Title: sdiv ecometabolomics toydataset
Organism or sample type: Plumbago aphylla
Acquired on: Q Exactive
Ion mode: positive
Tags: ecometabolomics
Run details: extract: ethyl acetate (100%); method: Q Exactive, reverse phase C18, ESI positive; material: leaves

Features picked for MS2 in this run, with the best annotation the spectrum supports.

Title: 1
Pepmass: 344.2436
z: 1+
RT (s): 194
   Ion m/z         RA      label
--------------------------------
   55.0552        285    C4H7+
   57.0344        402   C3H5O+
   67.0551        612    C5H7+
   69.0709        370    C5H9+
   79.0550        782    C6H7+
   81.0707        999    C6H9+
   83.0500        531   C5H7O+
   83.0861        320   C6H11+
   91.0549        645    C7H7+
   93.0704        983    C7H9+
   95.0862        574   C7H11+
  105.0704        654    C8H9+
  107.0859        471   C8H11+
  119.0860        419   C9H11+
  121.1016        806   C9H13+
  133.1016        340
  139.1120        380  C9H15O+
  167.1071        440 C10H15O2+
Result: Likely formula C18H30O5 ([M+NH4]+, ion C18H34NO5+).

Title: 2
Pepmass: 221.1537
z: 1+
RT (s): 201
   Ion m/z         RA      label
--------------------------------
   67.0551        334    C5H7+
   69.0706        254    C5H9+
   79.0550        439    C6H7+
   81.0706        453    C6H9+
   91.0549        414    C7H7+
   93.0704        999    C7H9+
   95.0499        627   C6H7O+
   95.0863        318   C7H11+
   97.0650        332   C6H9O+
  105.0702        401    C8H9+
  107.0495        198   C7H7O+
  107.0859        593   C8H11+
  109.0652        208   C7H9O+
  119.0857        528   C9H11+
  133.1011        298
  161.1326        396 C12H17+ (C2H4O2 lost)
  163.1116        210 C11H15O+ (C3H6O lost)
  221.1535        985 precursor
Result: Composition C14H21O2+; not identified further.

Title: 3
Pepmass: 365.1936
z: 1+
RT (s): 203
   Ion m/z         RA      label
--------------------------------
   59.9310         22
   62.9191         21
   93.0704         30
  118.0391         40
  135.0416         32
  205.0838         52 C10H14NaO3+
  207.0992        999 C10H16NaO3+
  261.1466        171 C14H22NaO3+
  301.1393         36
  319.1515        192 C16H24NaO5+ (C2H6O lost)
  365.1954        177 precursor
Result: Likely formula C18H30O6 ([M+Na]+, ion C18H30NaO6+).

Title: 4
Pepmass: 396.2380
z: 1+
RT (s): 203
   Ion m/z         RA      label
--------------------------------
  105.0702         75    C8H9+
  131.0851         25
  145.1011         43  C11H13+
  169.1012         55  C13H13+
  173.1323         38
  187.1479         35
  211.1479         90  C16H19+
  227.1789         50  C17H23+
  237.1634        126  C18H21+
  255.1740        999 C18H23O+
  283.1692        118 C19H23O2+
  301.1797         41 C19H25O3+ (C2H9NO3 lost)
  311.1641         63 C20H23O3+ (CH11NO3 lost)
  329.1744        301 C20H25O4+ (CH9NO2 lost)
  378.2276         33
  396.2402         48 precursor
Result: Likely formula C21H30O6 ([M+NH4]+, ion C21H34NO6+).

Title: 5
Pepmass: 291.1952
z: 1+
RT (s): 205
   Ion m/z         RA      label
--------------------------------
   57.0345        325
   67.0552        397    C5H7+
   69.0710        285    C5H9+
   79.0550        297    C6H7+
   81.0706        396    C6H9+
   91.0550        425    C7H7+
   93.0706        451    C7H9+
   95.0863        328   C7H11+
  105.0706        390    C8H9+
  107.0497        286   C7H7O+
  107.0862        284   C8H11+
  109.0651        362   C7H9O+
  117.0702        290    C9H9+
  119.0859        359   C9H11+
  131.0858        343  C10H11+
  135.0807        414  C9H11O+
  273.1849        770 C18H25O2+ (H2O lost)
  291.1956        999 precursor
Result: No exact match. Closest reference: FA 18:2;O3 ([M+H-2H2O]+ 293.2111), shifted by -2.0157 (-H2). Ion formula C18H27O3+. The link is tentative.

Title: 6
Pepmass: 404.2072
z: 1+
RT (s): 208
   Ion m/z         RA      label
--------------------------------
   57.0344         24
   69.0344        149   C4H5O+
   81.0343         24
   83.0500         45   C5H7O+
   85.0292         31
   93.0705        126    C7H9+
  105.0704        999    C8H9+
  111.0445         49  C6H7O2+
  119.0494         24
  121.0652        459   C8H9O+
  129.0549         62  C6H9O3+
  147.0655         54 C6H11O4+
  267.1227         62 C14H19O5+
  387.1812        100 C22H27O6+ (NH3 lost)
Result: Likely formula C22H26O6 ([M+NH4]+, ion C22H30NO6+).
Candidates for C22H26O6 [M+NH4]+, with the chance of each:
- Cc1ccc(C2OC3COC(c4ccc(C)cc4)OC3C(C(O)CO)O2)cc1, p=47%
- Cc1ccc(C2OCC(C(O)C(O)C3COC(c4ccc(C)cc4)O3)O2)cc1, p=9%
- Cc1ccccc1C1OC2COC(c3ccccc3C)OC2C(C(O)CO)O1, p=4%
- Cc1ccc(C2OCC(C3OC(c4ccc(C)cc4)OC3C(O)CO)O2)cc1, p=3%
- none of these, p=37%

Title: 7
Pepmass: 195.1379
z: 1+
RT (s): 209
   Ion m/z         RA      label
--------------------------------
   67.0550        670    C5H7+
   69.0708        174    C5H9+
   79.0549        432    C6H7+
   81.0706        999    C6H9+
   83.0498        294   C5H7O+
   91.0547        190    C7H7+
   93.0704        767    C7H9+
   95.0860        499   C7H11+
  107.0859        302 C8H11+ (C4H8O2 lost)
  117.0699        225 C9H9+ (C3H10O2 lost)
  121.1015        175 C9H13+ (C3H6O2 lost)
  131.0856        196 C10H11+ (C2H8O2 lost)
  133.1013        217
  135.1168        318 C10H15+ (C2H4O2 lost)
  149.1323        269 C11H17+ (CH2O2 lost)
  159.1167        316 C12H15+ (2 H2O lost)
  163.0389        552
  195.1381        322 precursor
Result: Composition C12H19O2+; not identified further.

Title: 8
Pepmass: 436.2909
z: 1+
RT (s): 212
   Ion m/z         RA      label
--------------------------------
   55.0552        641    C4H7+
   57.0344        339   C3H5O+
   67.0552        999    C5H7+
   69.0707        294    C5H9+
   79.0551        490    C6H7+
   81.0707        537    C6H9+
   83.0862        296   C6H11+
   91.0548        681    C7H7+
   93.0705        697    C7H9+
   95.0861        434   C7H11+
  105.0705        392    C8H9+
  107.0860        325   C8H11+
  109.1016        412   C8H13+
  119.0860        383   C9H11+
  121.1014        303   C9H13+
  131.0856        233  C10H11+
  229.1440        302 C12H21O4+
  351.2536        623
Result: Formula only (level 4): C21H38O8, [M+NH4]+.

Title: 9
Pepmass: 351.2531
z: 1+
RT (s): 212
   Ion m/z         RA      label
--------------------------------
   67.0551        213    C5H7+
   79.0548        374    C6H7+
   81.0707        384    C6H9+
   91.0547        401    C7H7+
   93.0706        536    C7H9+
   95.0860        351   C7H11+
  105.0703        478    C8H9+
  107.0860        409   C8H11+
  119.0860        475   C9H11+
  121.1014        342   C9H13+
  131.0855        244  C10H11+
  133.1012        463
  135.1171        236  C10H15+
  147.1167        436  C11H15+
  161.1323        340  C12H17+
  241.1951        288  C18H25+
  259.2057        875 C18H27O+ (C3H8O3 lost)
  351.2533        999 precursor
Result: Composition C21H35O4+; not identified further. May be an in-source fragment of 8.

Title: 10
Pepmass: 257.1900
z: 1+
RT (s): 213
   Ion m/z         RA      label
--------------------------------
   81.0706        165    C6H9+
   93.0705        209    C7H9+
   95.0860        171   C7H11+
  105.0704        170    C8H9+
  107.0860        209   C8H11+
  109.1018        213   C8H13+
  119.0858        201   C9H11+
  121.1016        870   C9H13+
  135.0807        295  C9H11O+
  143.0856        191  C11H11+
  145.1012        214  C11H13+
  157.1012        264  C12H13+
  159.1169        256 C12H15+ (C6H10O lost)
  173.1327        183 C13H17+ (C5H8O lost)
  183.1165        159 C14H15+ (C4H10O lost)
  199.1482        406 C15H19+ (C3H6O lost)
  239.1792        218 C18H23+ (H2O lost)
  257.1900        999 precursor
Result: Composition C18H25O+; not identified further. Class: Prenol lipids.

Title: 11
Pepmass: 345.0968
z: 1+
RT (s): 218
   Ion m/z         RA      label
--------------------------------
  253.0490         29 C15H9O4+ (C3H8O3 lost)
  259.0600          7
  281.0439         81 C16H9O5+ (C2H8O2 lost)
  284.0672         49 C16H12O5+•
  287.0542        145 C15H11O6+ (C3H6O lost)
  287.0836          8
  300.0633          7
  301.0704         17
  302.0786          8
  311.0546         10 C17H11O6+ (CH6O lost)
  312.0629        141 C17H12O6+•
  315.0491         75 C16H11O7+ (C2H6 lost)
  329.0652        177 C17H13O7+ (CH4 lost)
  330.0730        330 C17H14O7+•
  345.0967        999 precursor
Result: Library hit: santin; C18H16O7; [M+H]+; Oc1cc2oc(-c3ccc(OC)cc3)c(OC)c(=O)c2c(O)c1OC. Compound class: Flavonoids.

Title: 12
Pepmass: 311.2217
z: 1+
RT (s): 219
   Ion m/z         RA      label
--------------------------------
   55.0551        165    C4H7+
   67.0551        262    C5H7+
   71.0864        264   C5H11+
   81.0705        222    C6H9+
   83.0862        172   C6H11+
   91.0548        218    C7H7+
   93.0705        326    C7H9+
   95.0497        188   C6H7O+
   95.0861        773   C7H11+
   99.0809        203  C6H11O+
  109.1014        353   C8H13+
  119.0859        240   C9H11+
  133.1015        328
  137.0955        210
  151.1121        189 C10H15O+
  155.1067        624 C9H15O2+
  275.2008        539 C18H27O2+ (2 H2O lost)
  293.2111        999 C18H29O3+ (H2O lost)
Result: Composition C18H31O4+; not identified further.

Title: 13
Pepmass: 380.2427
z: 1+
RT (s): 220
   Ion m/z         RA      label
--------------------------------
  105.0702        999    C8H9+
  107.0855         30
  119.0856        146   C9H11+
  133.1010         48
  147.1166         32
  167.1062         41 C10H15O2+
  193.1222        152 C12H17O2+
  229.1216         39
  285.1845        602 C19H25O2+ (C2H9NO3 lost)
  313.1793        236 C20H25O3+ (CH9NO2 lost)
  362.2316         32
Result: Likely formula C21H30O5 ([M+NH4]+, ion C21H34NO5+). Class: Prenol lipids.
Candidates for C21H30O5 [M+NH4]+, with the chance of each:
- C=C1CCC2C(C)(CCC(O)C2(C)C(=O)OC)C1CCC1=CCOC1=O, p=26%
- COC1C=C(C(=O)O)C2(C)CCC(C)C(C)(CCC3=CCOC3=O)C2C1, p=9%
- methyl 6alpha-hydroxy-3,13-clerodadien-15,16-olid-18-oate, COC(=O)C1=CCCC2C(C)(CCC3=CC(=O)OC3)C(C)CC(O)C12C, p=5%
- COC1C=C(CCC2(C)C(C)CCC3(C)C(C(=O)O)=CCCC32)C(=O)O1, p=4%
- none of these, p=56%

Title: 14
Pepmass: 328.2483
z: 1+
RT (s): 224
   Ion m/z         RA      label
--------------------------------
   55.0552        287    C4H7+
   67.0551        708    C5H7+
   69.0708        755    C5H9+
   79.0549        484    C6H7+
   81.0707        999    C6H9+
   91.0549        408    C7H7+
   93.0705        830    C7H9+
   95.0863        627   C7H11+
   97.0654        318   C6H9O+
  105.0703        461    C8H9+
  107.0859        531   C8H11+
  109.1017        284   C8H13+
  119.0859        579   C9H11+
  121.1014        358   C9H13+
  133.1009        414
  135.1170        342  C10H15+
  147.1170        306  C11H15+
  275.2004        765 C18H27O2+ (2 H2O + NH3 lost)
Result: Likely formula C18H30O4 ([M+NH4]+, ion C18H34NO4+).

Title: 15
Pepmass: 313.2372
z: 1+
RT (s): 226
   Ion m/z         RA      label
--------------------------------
   55.0552        254    C4H7+
   67.0551        687    C5H7+
   69.0707        584    C5H9+
   79.0550        263    C6H7+
   81.0706        999    C6H9+
   83.0863        389   C6H11+
   93.0705        434    C7H9+
   95.0861        985   C7H11+
   97.1017        400   C7H13+
  107.0860        290   C8H11+
  109.1016        504   C8H13+
  121.1014        623   C9H13+
  133.1013        250
  135.1169        631  C10H15+
  217.1952        377
  235.2057        699
  253.2161        390
  295.2267        617 C18H31O3+ (H2O lost)
Result: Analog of FA 18:2;O; mass difference +15.9949, +O. Likely C18H32O4, observed as [M+H]+. Most simply an extra oxygen (hydroxylated or oxidized form), position undetermined. Treat the relationship as a lead only.

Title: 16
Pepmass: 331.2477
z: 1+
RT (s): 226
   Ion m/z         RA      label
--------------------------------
   67.0551        358    C5H7+
   69.0708        339    C5H9+
   81.0706        523    C6H9+
   83.0862        295   C6H11+
   93.0705        249    C7H9+
   95.0861        614   C7H11+
   97.1017        271   C7H13+
  107.0860        190   C8H11+
  109.1016        343   C8H13+
  121.1015        456   C9H13+
  133.1014        180
  135.1170        425  C10H15+
  147.1169        160  C11H15+
  161.1325        158  C12H17+
  217.1954        368  C16H25+
  235.2056        612 C16H27O+ (C2H8O4 lost)
  253.2161        442 C16H29O2+ (C2H6O3 lost)
  295.2269        999 C18H31O3+ (2 H2O lost)
Result: Likely formula C18H34O5 ([M+H]+, ion C18H35O5+).

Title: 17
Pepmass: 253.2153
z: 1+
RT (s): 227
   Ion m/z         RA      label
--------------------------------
   55.0551        353    C4H7+
   67.0550        277    C5H7+
   69.0707        999    C5H9+
   81.0705        617    C6H9+
   83.0861        661   C6H11+
   93.0703        285    C7H9+
   95.0859        622   C7H11+
   97.1016        637   C7H13+
  105.0703        232    C8H9+
  109.1013        390   C8H13+
  111.1170        249   C8H15+
  119.0856        313   C9H11+
  121.1014        309   C9H13+
  133.1013        265
  135.1166        242  C10H15+
  147.1170        251
  217.1949        461 C16H25+ (2 H2O lost)
  235.2050        276 C16H27O+ (H2O lost)
Result: Composition C16H29O2+; not identified further. Class: Fatty Acyls.

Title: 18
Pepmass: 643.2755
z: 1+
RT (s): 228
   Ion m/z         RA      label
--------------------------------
   81.0703         12    C6H9+
  107.0853         16   C8H11+
  119.0859         13   C9H11+
  441.2269         13
  477.2273         55
  479.2447         16
  489.2303         13
  493.2255         15
  510.2248         19 C27H32N3O7+
  519.2389         38
  533.2186         19
  549.2477         47 C32H37O8+ (C3H2N4 lost)
  565.2439        176
  583.2554         20 C33H35N4O6+ (C2H4O2 lost)
  584.2606         17
  593.2370        106
  625.2645        218 C35H37N4O7+ (H2O lost)
  643.2741        999 precursor
Result: Likely formula C35H38N4O8 ([M+H]+, ion C35H39N4O8+). Class: Tetrapyrroles and derivatives.

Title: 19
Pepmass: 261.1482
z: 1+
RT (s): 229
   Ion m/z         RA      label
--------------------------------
   81.0705        128    C6H9+
   91.0547        194    C7H7+
   93.0703        111    C7H9+
   95.0860        109   C7H11+
  105.0702        198    C8H9+
  107.0859         94   C8H11+
  117.0700        195    C9H9+
  119.0492         89   C8H7O+
  119.0856        101   C9H11+
  131.0855        342  C10H11+
  145.1010        272  C11H13+
  147.1167        438  C11H15+
  155.0851        126  C12H11+
  173.1324        999 C13H17+ (C3H4O3 lost)
  183.1168        278 C14H15+ (C2H6O3 lost)
  201.1271        619 C14H17O+ (C2H4O2 lost)
  229.1220        327 C15H17O2+ (CH4O lost)
  261.1482        584 precursor
Result: Composition C16H21O3+; not identified further. Class: Prenol lipids.

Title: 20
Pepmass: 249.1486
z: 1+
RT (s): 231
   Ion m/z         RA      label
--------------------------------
   69.0709         69    C5H9+
   81.0706         84    C6H9+
   93.0706         63    C7H9+
   95.0860         93   C7H11+
  113.0238        115
  121.1013        184   C9H13+
  123.0808         67  C8H11O+
  137.0594         58  C8H9O2+
  137.1325         86
  151.0757         64 C9H11O2+ (C6H10O lost)
  161.0601         87 C10H9O2+ (C5H12O lost)
  175.0754         98 C11H11O2+ (C4H10O lost)
  179.0704        459
  193.0856         57
  203.1432         63 C14H19O+ (CH2O2 lost)
  213.1279         57 C15H17O+ (2 H2O lost)
  231.1380        999 C15H19O2+ (H2O lost)
  249.1485        802 precursor
Result: Level 3: related to the [M+H]+ ion of 9a-hydroxy-3,4a,5-trimethyl-5,6,7,8,8a,9-hexahydro-4H-benzo[f][1]benzofuran-2-one, CC1=C2CC3(C)C(C)CCCC3CC2(O)OC1=O, with -H2 (-2.0157 Da). Formula C15H20O3, [M+H]+. The scaffold is a hypothesis.

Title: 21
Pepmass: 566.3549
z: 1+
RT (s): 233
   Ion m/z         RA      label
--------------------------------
   67.0552        778    C5H7+
   79.0550        447    C6H7+
   81.0707        990    C6H9+
   83.0863        236   C6H11+
   91.0549        312    C7H7+
   93.0705        763    C7H9+
   95.0862        674   C7H11+
  107.0860        508   C8H11+
  109.1020        246   C8H13+
  121.1017        426   C9H13+
  135.1171        395  C10H15+
  149.1324        450  C11H17+
  159.1171        316  C12H15+
  163.1483        243  C12H19+
  243.2104        440  C18H27+
  261.2213        911 C18H29O+
  269.1748        999 C15H25O4+
  353.2689        839 C21H37O4+
Result: Likely formula C27H48O11 ([M+NH4]+, ion C27H52NO11+).

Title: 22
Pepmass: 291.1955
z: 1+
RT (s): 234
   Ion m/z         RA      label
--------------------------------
   57.0707        238
   67.0549        184    C5H7+
   81.0705        236    C6H9+
   85.0653        331
   93.0704        192    C7H9+
   95.0497        150   C6H7O+
  105.0702        172    C8H9+
  107.0497        148   C7H7O+
  107.0859        168   C8H11+
  109.1016        167   C8H13+
  119.0856        179   C9H11+
  135.0809        165  C9H11O+
  137.0962        180  C9H13O+
  145.1011        194  C11H13+
  147.0806        229 C10H11O+
  163.1114        180 C11H15O+
  273.1848        684 C18H25O2+ (H2O lost)
  291.1950        999 precursor
Result: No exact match. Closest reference: FA 18:2;O3 ([M+H-2H2O]+ 293.2111), shifted by -2.0157 (-H2). That gives C18H27O3+. The link is tentative.

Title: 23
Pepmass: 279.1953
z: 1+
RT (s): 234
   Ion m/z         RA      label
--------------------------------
   67.0551        702    C5H7+
   69.0707        553    C5H9+
   81.0705        999    C6H9+
   83.0862        301   C6H11+
   93.0704        389    C7H9+
   95.0861        882   C7H11+
  107.0859        597   C8H11+
  109.1015        387   C8H13+
  111.0444        587  C6H7O2+
  121.1014        420   C9H13+
  123.1171        314   C9H15+
  125.0597        495
  135.1168        351  C10H15+
  149.1325        258  C11H17+
  163.1117        254 C11H15O+
  233.1898        441
  251.2004        890
  279.1956        419 precursor
Result: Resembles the [M+H-H2O]+ spectrum of FA 17:2;O (m/z 265.2162); the precursor differs by +O -H2. Ion formula C17H27O3+. The formula is firmer than the structure.

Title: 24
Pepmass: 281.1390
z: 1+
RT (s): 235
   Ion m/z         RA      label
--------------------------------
   55.0553         37
   57.0346        102   C3H5O+
   61.0296        108  C2H5O2+
   69.0346        432   C4H5O+
   71.0499         31
   73.0292         30
   81.0344         38
   83.0502        122   C5H7O+
   85.0293        131  C4H5O2+
   91.0400         65  C3H7O3+
   91.0549         34
   99.0449         44  C5H7O2+
  107.0863        702   C8H11+
  111.0448        115  C6H7O2+
  119.0860         90   C9H11+
  129.0552        112  C6H9O3+
  135.0810        999  C9H11O+
  147.0661         63 C6H11O4+
Result: Composition C15H21O5+; not identified further.
Candidates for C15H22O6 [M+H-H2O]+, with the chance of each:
- Cc1ccc(C2OC(CO)C(O)C(C(O)CO)O2)cc1C, p=27%
- Cc1ccc(C2OCC(O)C(C(O)C(O)CO)O2)cc1C, p=9%
- Cc1ccc(C2OCC(O)C(C(O)C(O)CO)O2)c(C)c1, p=7%
- none of these, p=57%

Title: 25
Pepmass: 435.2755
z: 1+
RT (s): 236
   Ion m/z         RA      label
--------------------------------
   69.0708        138    C5H9+
   81.0706         91    C6H9+
   83.0865        116   C6H11+
   95.0861        108   C7H11+
   97.1018        126   C7H13+
  109.1018         72   C8H13+
  111.1173         61   C8H15+
  119.0495         63   C8H7O+
  119.0862         67   C9H11+
  121.1016         68   C9H13+
  133.1016         51
  135.1171         81  C10H15+
  147.0443        999  C9H7O2+
  147.1171         54  C11H15+
  165.0549        174  C9H9O3+
  217.1954        107  C16H25+
  235.2063        140 C16H27O+
  253.2168        113 C16H29O2+
Result: Likely formula C25H38O6 ([M+H]+, ion C25H39O6+).

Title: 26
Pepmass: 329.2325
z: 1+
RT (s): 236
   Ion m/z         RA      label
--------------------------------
   67.0551        164    C5H7+
   69.0708        146    C5H9+
   81.0706        242    C6H9+
   83.0865        125   C6H11+
   93.0705        161    C7H9+
   95.0863        318   C7H11+
  105.0707         68    C8H9+
  107.0860         63   C8H11+
  109.1017        208   C8H13+
  121.1017        135   C9H13+
  123.1170         63   C9H15+
  133.1011        138
  145.1015         52  C11H13+
  215.1793         59  C16H23+
  233.1907        207 C16H25O+ (C2H8O4 lost)
  251.2011        722 C16H27O2+ (C2H6O3 lost)
  269.2114        999 C16H29O3+ (C2H4O2 lost)
  311.2230         60 C18H31O4+ (H2O lost)
Result: Composition C18H33O5+; not identified further.

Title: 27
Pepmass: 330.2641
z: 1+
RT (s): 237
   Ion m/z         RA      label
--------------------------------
   55.0552        325    C4H7+
   67.0551        999    C5H7+
   69.0708        489    C5H9+
   79.0551        364    C6H7+
   81.0706        932    C6H9+
   83.0497        281   C5H7O+
   83.0864        344   C6H11+
   91.0548        328    C7H7+
   93.0705        624    C7H9+
   95.0861        500   C7H11+
   97.1018        283   C7H13+
  107.0861        380   C8H11+
  109.1017        699   C8H13+
  119.0859        350   C9H11+
  155.1066        303 C9H15O2+
  173.1173        640 C9H17O3+
  277.2158        760 C18H29O2+ (2 H2O + NH3 lost)
  295.2270        502 C18H31O3+ (H2O + NH3 lost)
Result: Likely formula C18H32O4 ([M+NH4]+, ion C18H36NO4+).

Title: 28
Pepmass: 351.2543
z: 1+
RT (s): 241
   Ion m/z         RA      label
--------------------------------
   67.0555        227    C5H7+
   79.0555        388    C6H7+
   81.0711        346    C6H9+
   91.0553        282    C7H7+
   93.0710        514    C7H9+
   95.0866        231   C7H11+
  105.0709        405    C8H9+
  107.0865        342   C8H11+
  119.0865        415   C9H11+
  121.1020        288   C9H13+
  133.1020        456
  135.1176        347  C10H15+
  147.1176        448  C11H15+
  149.1332        219  C11H17+
  161.1334        293  C12H17+
  241.1967        256  C18H25+
  259.2070        987 C18H27O+ (C3H8O3 lost)
  351.2546        999 precursor
Result: Composition C21H35O4+; not identified further.

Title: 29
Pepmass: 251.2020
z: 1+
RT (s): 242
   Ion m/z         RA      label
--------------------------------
   67.0555        865    C5H7+
   69.0712         89    C5H9+
   79.0554        200    C6H7+
   81.0711        999    C6H9+
   93.0710        239    C7H9+
   95.0867        641   C7H11+
  107.0864        168   C8H11+
  109.1024        256   C8H13+
  121.1019        253   C9H13+
  123.1178        188   C9H15+
  131.0862        105  C10H11+
  135.1177        195  C10H15+
  137.1334        134  C10H17+
  145.1019        102
  149.0969        140 C10H13O+
  163.1129        100 C11H15O+ (C5H12O lost)
  215.1811         97 C16H23+ (2 H2O lost)
  251.2019        325 precursor
Result: Composition C16H27O2+; not identified further. Class: Fatty Acyls.
